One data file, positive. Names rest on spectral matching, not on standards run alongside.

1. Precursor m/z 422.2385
- INTENSE: 225.1481 [C13H21O3+], 179.1426 [C12H19O+], 161.1322 [C12H17+]
- MODERATE: 337.2665, 207.1380 [C13H19O2+], 119.0856 [C9H11+], 105.0702 [C8H9+]
- FAINT: 404.2148, 263.9002, 260.1258, 243.1582 [C13H23O4+], 127.0401, 85.0289 [C4H5O2+], 82.9396
ID: C19H36NO9+; most likely C19H32O9 as [M+NH4]+. No structure assigned. Estimated probability 0.98. RT 242 s.

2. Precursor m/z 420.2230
- INTENSE: 205.1221 [C13H17O2+], 159.1167 [C12H15+]
- MODERATE: 223.1325 [C13H19O3+], 195.1378 [C12H19O2+], 177.1271 [C12H17O+], 119.0855 [C9H11+], 105.0702 [C8H9+], 85.0288 [C4H5O2+]
- FAINT: 241.1434 [C13H21O4+], 223.1124, 161.1323 [C12H17+], 145.0492, 127.0391, 97.0286
ID: C19H34NO9+; most likely C19H30O9 as [M+NH4]+. No structure assigned. Estimated probability 0.98. RT 243 s.

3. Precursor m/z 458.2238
- INTENSE: 147.1014 [C7H15O3+], 133.0494 [C5H9O4+], 119.1067 [C6H15O2+], 115.0391 [C5H7O3+], 97.0287 [C5H5O2+], 87.0808 [C5H11O+], 87.0445 [C4H7O2+], 69.0705 [C5H9+]
- MODERATE: 150.0761 [C5H12NO4+], 145.0494 [C6H9O4+], 85.0288 [C4H5O2+], 69.0341 [C4H5O+]
- FAINT: 277.0910, 259.0805, 241.0706, 169.0495, 129.0909, 127.0389, 57.0342
ID: C18H36NO12+; most likely C18H32O12 as [M+NH4]+. No structure assigned. Estimated probability 0.99. RT 254 s.

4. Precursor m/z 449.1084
- INTENSE: 287.0547 [C15H11O6+]
- MODERATE: 287.1237, 85.0288 [C4H5O2+]
- FAINT: 145.0496 [C6H9O4+], 127.0391 [C6H7O3+], 97.0287 [C5H5O2+], 69.0342 [C4H5O+]
ID: Level 2: Kaempferol-3-O-glucoside | C21H20O11 | [M+H]+ | O=c1c(OC2OC(CO)C(O)C(O)C2O)c(-c2ccc(O)cc2)oc2cc(O)cc(O)c12 Alternative with the same formula: Kaempferol-4'-glucoside (O=c1c(O)c(-c2ccc(OC3OC(CO)C(O)C(O)C3O)cc2)oc2cc(O)cc(O)c12). Class: Phenylpropanoids and polyketides > Flavonoids. RT 275 s.

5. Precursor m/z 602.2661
- INTENSE: 307.1025 [C12H19O9+], 163.0599 [C6H11O5+], 145.0494 [C6H9O4+], 127.0389 [C6H7O3+], 103.0392 [C4H7O3+], 85.0290 [C4H5O2+]
- MODERATE: 337.2886, 337.2552, 307.7696, 289.0922 [C12H17O8+], 271.0818 [C12H15O7+], 214.9142, 205.0707 [C8H13O6+], 82.8686
- FAINT: 326.1055
ID: C24H44NO16+; most likely C24H40O16 as [M+NH4]+. No structure assigned. Estimated probability 0.98. RT 281 s.

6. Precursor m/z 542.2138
- INTENSE: 492.1764 [C26H26N3O7+ (loss of CH6O2)], 464.1807 [C25H26N3O6+ (loss of C2H6O3)], 371.1241 [C19H19N2O6+], 359.1232 [C18H19N2O6+], 166.0862 [C9H12NO2+]
- MODERATE: 524.2014 [C27H30N3O8+ (loss of H2O)], 506.1935 [C27H28N3O7+ (loss of 2 H2O)], 474.1650 [C26H24N3O6+ (loss of CH8O3)], 466.1965 [C25H28N3O6+ (loss of C2H4O3)], 446.1699 [C25H24N3O5+ (loss of C2H8O4)], 341.1131 [C18H17N2O5+], 339.0974 [C18H15N2O5+], 337.2697, 327.0986 [C17H15N2O5+], 321.0876 [C18H13N2O4+], 299.1023 [C16H15N2O4+], 295.1072 [C17H15N2O3+], 283.1077 [C16H15N2O3+], 206.0814 [C11H12NO3+], 138.0911 [C8H12NO+]
- FAINT: 337.2346, 136.0752 [C8H10NO+]
ID: C27H32N3O9+; most likely C27H31N3O9 as [M+H]+. No structure assigned. Estimated probability 0.97. RT 284 s.

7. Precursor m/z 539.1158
- INTENSE: 539.1154 [precursor], 377.0837 [C16H18NaO9+]
- MODERATE: 359.0728 [C16H16NaO8+], 215.0526 [C7H12NaO6+], 197.0420 [C7H10NaO5+], 185.0213 [C9H6NaO3+], 163.0384 [C9H7O3+ caffeoyl acylium]
- FAINT: 527.7853, 523.1900, 521.1048 [C25H22NaO11+ (loss of H2O)], 458.4563, 427.5024, 357.9087, 337.3554, 337.3222, 331.0800, 327.7195, 283.1887, 179.0317 [C7H8NaO4+], 117.8801, 54.0231
ID: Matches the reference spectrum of Isochlorogenic acid A. Formula C25H24O12, ion [M+Na]+, structure O=C(C=Cc1ccc(O)c(O)c1)OC1CC(O)(C(=O)O)CC(OC(=O)C=Cc2ccc(O)c(O)c2)C1O. (Organooxygen compounds). RT 293 s.

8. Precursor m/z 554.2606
- INTENSE: 345.1691 [C20H25O5+], 327.1588 [C20H23O4+], 301.1429 [C18H21O4+], 177.0907 [C11H13O2+], 165.0907 [C10H13O2+]
- MODERATE: 554.2661 [precursor], 337.3856, 337.3498, 315.1602 [C19H23O4+], 299.1277 [C18H19O4+], 269.1177 [C17H17O3+], 221.1163, 207.1021 [C12H15O3+], 189.0906 [C12H13O2+], 151.0754 [C9H11O2+]
- FAINT: 437.8298, 427.1587, 163.0748 [C10H11O2+], 85.0290 [C4H5O2+]
ID: Level 3: C27H36O11 | [M+NH4]+ | COc1ccc(C2Oc3c(OC)cc(CCCO)cc3C2COC2OC(CO)C(O)C(O)C2O)cc1OC or isomer. RT 305 s.

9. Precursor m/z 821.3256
- INTENSE: 303.1335 [C16H19N2O4+], 285.1230 [C16H17N2O3+]
- MODERATE: 641.2579, 627.2411, 357.1439 [C19H21N2O5+], 337.2805, 325.1193 [C18H17N2O4+], 301.1177 [C16H17N2O4+], 243.1125 [C14H15N2O2+], 204.0652 [C11H10NO3+], 166.0859 [C9H12NO2+]
- FAINT: 745.7615, 647.4916, 583.2474, 476.1840, 454.9872, 194.0820 [C10H12NO3+], 180.9123, 120.0935, 113.0028
ID: C41H49N4O14+; most likely C41H48N4O14 as [M+H]+. No structure assigned. Class: Tetrapyrroles and derivatives. Estimated probability 0.97. RT 307 s.
Possible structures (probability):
10% COC(=O)C1C(=O)c2c([nH]c(Cc3[nH]c(C=O)c(C)c3CCOC3OC(CO)C(O)C(O)C3O)c2C)C1c1[nH]c(C=C2NC(=O)C(C3CO3)=C2C)c(C)c1CCC(=O)O as [M+H]+ (in silico)
4% Ep-PxB-2, COC(=O)C1C(=O)c2c([nH]c(Cc3[nH]c(C=O)c(C)c3CCOC3OC(CO)C(O)C(O)C3O)c2C)C1c1[nH]c(C=C2NC(=O)C(C(O)CO)=C2C)c(C)c1CCC(=O)O as [M+H-H2O]+
3% COC(=O)C1C(=O)c2c([nH]c(Cc3[nH]c(C=O)c(C)c3CCOC3OC(CO)C=C(O)C3O)c2C)C1c1[nH]c(C=C2NC(=O)C(C(O)CO)=C2C)c(C)c1CCC(=O)O as [M+H]+ (in silico)
83% something else

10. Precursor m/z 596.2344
- INTENSE: 473.1441, 281.1017 [C14H17O6+], 149.0232 [C8H5O3+], 89.0601 [C4H9O2+]
- MODERATE: 237.0755 [C12H13O5+], 193.0494 [C10H9O4+], 133.0858 [C6H13O3+]
- FAINT: 508.4904, 481.9534, 478.7664, 325.1288, 177.1121, 109.0372, 73.0289
ID: C28H38NO13+; most likely C28H34O13 as [M+NH4]+. No structure assigned. Estimated probability 0.99. RT 368 s.
Possible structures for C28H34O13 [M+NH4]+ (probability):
27% O=C(OCCOCCO)c1ccccc1C(=O)OCCOCCOC(=O)c1ccccc1C(=O)OCCOCCO
73% something else

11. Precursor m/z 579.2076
- INTENSE: 281.1020 [C14H17O6+], 193.0491 [C10H9O4+], 149.0232 [C8H5O3+], 89.0602 [C4H9O2+]
- MODERATE: 473.1443 [C24H25O10+], 438.3442, 409.0225, 337.3526, 293.3300, 277.2574, 273.2075, 237.0755 [C12H13O5+], 129.1036, 121.1024, 119.1510, 66.0516
ID: C28H35O13+; most likely C28H34O13 as [M+H]+. No structure assigned. Estimated probability 0.94. RT 368 s.
Possible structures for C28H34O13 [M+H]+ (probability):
25% O=C(OCCOCCO)c1ccccc1C(=O)OCCOCCOC(=O)c1ccccc1C(=O)OCCOCCO
75% something else

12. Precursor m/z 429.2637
- INTENSE: 311.1999 [C21H27O2+]
- MODERATE: 411.2514 [C26H35O4+ (loss of H2O)], 293.1884
- FAINT: 337.4010, 269.1897, 252.9902, 251.1803 [C19H23+], 249.1647, 185.1319, 175.1110, 155.0859, 133.1013, 107.0854, 95.0497, 84.9917, 83.0496, 51.0730
ID: Composition C26H37O5+; not identified further. Class: Steroids and steroid derivatives. Estimated probability 1.00. RT 439 s.

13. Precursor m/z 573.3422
- INTENSE: 455.2784 [C28H39O5+]
- MODERATE: 555.3313 [C33H47O7+ (loss of H2O)], 311.1992, 293.1897 [C21H25O+], 145.0858 [C7H13O3+], 121.1013 [C9H13+], 113.0599 [C6H9O2+], 109.1012 [C8H13+], 95.0858 [C7H11+], 95.0495 [C6H7O+], 81.0704 [C6H9+]
- FAINT: 411.2520, 393.2419, 261.2215, 251.1791 [C19H23+], 239.2366, 135.1169, 127.0755, 107.0856 [C8H11+], 97.1013, 93.0701 [C7H9+], 83.0860
ID: Composition C33H49O8+; not identified further. Class: Steroids and steroid derivatives. Estimated probability 0.98. RT 450 s.

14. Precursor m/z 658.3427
- INTENSE: 247.1326 [C15H19O3+], 229.1220 [C15H17O2+], 177.0908 [C11H13O2+], 175.0752 [C11H11O2+], 159.0803 [C11H11O+], 147.0802 [C10H11O+], 135.0804 [C9H11O+], 131.0854 [C10H11+], 83.0496 [C5H7O+], 57.0706 [C4H9+], 55.0550 [C4H7+]
- MODERATE: 219.1384 [C14H19O2+], 201.1275 [C14H17O+], 193.0852 [C11H13O3+], 187.1116 [C13H15O+], 163.0753 [C10H11O2+], 149.0960 [C10H13O+], 133.0646 [C9H9O+], 121.0650 [C8H9O+], 119.0856 [C9H11+], 117.0699 [C9H9+], 107.0857 [C8H11+]
ID: C32H52NO13+; most likely C32H48O13 as [M+NH4]+. No structure assigned. Estimated probability 0.95. RT 455 s.

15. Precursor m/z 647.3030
- INTENSE: 647.3026 [precursor]
- MODERATE: 575.2454 [C28H40NaO11+ (loss of C4H8O)], 547.2513 [C27H40NaO10+], 429.1870 [C22H30NaO7+], 83.0496 [C5H7O+]
- FAINT: 587.2834 [C30H44NaO10+ (loss of C2H4O2)], 531.2585, 529.2386 [C27H38NaO9+], 519.2541, 515.2263 [C26H36NaO9+], 487.2277, 477.2101, 475.1902, 469.2185 [C25H34NaO7+], 457.1807, 397.1612 [C21H26NaO6+], 369.1668 [C20H26NaO5+], 357.1312 [C18H22NaO6+], 329.1346, 269.1146 [C15H18NaO3+], 175.0751 [C11H11O2+], 55.0550 [C4H7+]
ID: C32H48NaO12+; most likely C32H48O12 as [M+Na]+. No structure assigned. Estimated probability 0.95. RT 457 s.

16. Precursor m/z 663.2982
- INTENSE: 663.2980 [precursor], 631.2717 [C31H44NaO12+ (loss of CH4O)], 531.2570 [C27H40NaO9+]
- MODERATE: 591.2402 [C28H40NaO12+ (loss of C4H8O)], 547.2540, 495.2647, 467.1883 [C21H32NaO10+], 431.2074 [C24H31O7+], 83.0498 [C5H7O+]
- FAINT: 645.2842, 607.3931, 603.2756 [C30H44NaO11+ (loss of C2H4O2)], 563.2429, 559.2167, 551.3299, 503.2156, 501.2090 [C25H34NaO9+], 471.2356, 463.1931 [C22H32NaO9+], 459.1965, 369.1662, 329.1354
ID: C32H48NaO13+; most likely C32H48O13 as [M+Na]+. No structure assigned. Estimated probability 0.90. RT 460 s.

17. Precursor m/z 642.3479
- INTENSE: 159.0804 [C11H11O+], 83.0496 [C5H7O+]
- MODERATE: 491.2647 [C27H39O8+], 247.1323 [C15H19O3+], 229.1218 [C15H17O2+], 201.1273 [C14H17O+], 193.0860 [C11H13O3+], 177.0907 [C11H13O2+], 175.0751 [C11H11O2+], 149.0958 [C10H13O+], 147.0802 [C10H11O+], 135.0805 [C9H11O+], 131.0856 [C10H11+], 71.0497 [C4H7O+], 57.0706 [C4H9+], 55.0550 [C4H7+]
- FAINT: 219.1384, 187.1115, 165.0905, 163.0750, 161.0959, 119.0857
ID: C32H52NO12+; most likely C32H48O12 as [M+NH4]+. No structure assigned. Estimated probability 0.98. RT 474 s.

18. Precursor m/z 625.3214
- INTENSE: 83.0496 [C5H7O+], 55.0550 [C4H7+]
- MODERATE: 245.1166 [C15H17O3+], 191.0699 [C11H11O3+], 175.0751 [C11H11O2+], 163.0751 [C10H11O2+], 57.0706 [C4H9+]
- FAINT: 449.2182, 263.1271, 233.1162, 227.1066, 217.1221, 205.0862, 203.1057, 199.1116, 189.1276, 173.0593, 147.0802 [C10H11O+], 145.0646, 135.0803, 133.0648, 121.0647
ID: Composition C32H49O12+; not identified further. Estimated probability 0.98. RT 476 s.

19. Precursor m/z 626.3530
- INTENSE: 83.0496 [C5H7O+], 55.0550 [C4H7+]
- MODERATE: 247.1326 [C15H19O3+], 229.1221 [C15H17O2+], 201.1270 [C14H17O+], 177.0908 [C11H13O2+], 175.0753 [C11H11O2+], 159.0803 [C11H11O+], 131.0855 [C10H11+], 57.0706 [C4H9+]
- FAINT: 491.2647 [C27H39O8+], 409.2215, 329.1735, 237.1121, 219.1374, 187.1116, 163.0755, 149.0961 [C10H13O+], 147.0800, 135.0804, 85.0651, 71.0497
ID: C32H52NO11+; most likely C32H48O11 as [M+NH4]+. No structure assigned. Class: Prenol lipids. Estimated probability 0.99. RT 484 s.
Possible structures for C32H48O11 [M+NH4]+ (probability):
7% C=C(C)C1CC(OC(C)=O)C(C)(O)C(OC(=O)C(C)=CC)C(O)C2OC2(C)C(OC(=O)C(C)=CC)C1OC(=O)C(C)CC
6% C=C(C)C1CC(O)C(C)(O)C(OC(=O)C(C)=CC)C(OC(C)=O)C2OC2(C)C(OC(=O)C(C)=CC)C1OC(=O)C(C)CC
4% C=C(C(CC(O)C(C)(C)O)OC(=O)C(C)=CC)C1C(OC(C)=O)C(OC(=O)C(C)CC)C2(C)OC2C1OC(=O)C(C)=CC (in silico)
83% something else

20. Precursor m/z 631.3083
- INTENSE: 631.3078 [precursor], 559.2507 [C28H40NaO10+ (loss of C4H8O)]
- MODERATE: 531.2559 [C27H40NaO9+], 469.2183 [C25H34NaO7+], 369.1661 [C20H26NaO5+], 83.0496 [C5H7O+]
- FAINT: 571.2869 [C30H44NaO9+ (loss of C2H4O2)], 503.2600 [C26H40NaO8+], 499.2286 [C26H36NaO8+], 477.2062, 471.2344 [C25H36NaO7+], 461.2123, 460.2058 [C23H33NaO8+•], 447.1997, 429.1894, 397.1620 [C21H26NaO6+], 359.1444, 357.1303 [C18H22NaO6+], 329.1363 [C17H22NaO5+], 269.1148 [C15H18NaO3+], 259.0935 [C13H16NaO4+], 55.0550 [C4H7+]
ID: C32H48NaO11+; most likely C32H48O11 as [M+Na]+. No structure assigned. Estimated probability 0.97. RT 485 s.

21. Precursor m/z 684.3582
- INTENSE: 83.0496 [C5H7O+], 55.0550 [C4H7+]
- MODERATE: 449.2161 [C24H33O8+], 429.0880, 359.0280 [C16H9NO9+•], 355.0691, 245.1168 [C15H17O3+], 239.0946, 175.0753 [C11H11O2+], 91.0577, 57.0706 [C4H9+]
- FAINT: 299.0625, 285.0095, 227.1074, 225.0425, 217.1219 [C14H17O2+], 215.1065, 199.1119, 191.0699, 167.0553 [C5H11O6+], 147.0799 [C10H11O+], 113.0600
ID: C34H54NO13+; most likely C34H50O13 as [M+NH4]+. No structure assigned. Estimated probability 0.99. RT 496 s.

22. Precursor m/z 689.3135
- INTENSE: 689.3135 [precursor], 83.0496 [C5H7O+]
- MODERATE: 629.2963, 589.2612 [C29H42NaO11+], 529.2413, 527.2225, 57.0706 [C4H9+], 55.0550 [C4H7+]
- FAINT: 575.2432, 469.2149, 449.2158, 447.2029, 427.1730 [C22H28NaO7+], 245.1179, 227.1070, 205.0854, 203.1064, 187.0752 [C12H11O2+], 175.0753, 159.0806, 121.0644, 95.0495 [C6H7O+]
ID: C34H50NaO13+; most likely C34H50O13 as [M+Na]+. No structure assigned. Estimated probability 0.94. RT 497 s.

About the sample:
Source: Senecio
Instrument: Orbitrap Fusion
This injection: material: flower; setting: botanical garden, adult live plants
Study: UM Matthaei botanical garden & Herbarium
Tags: Plant peptides
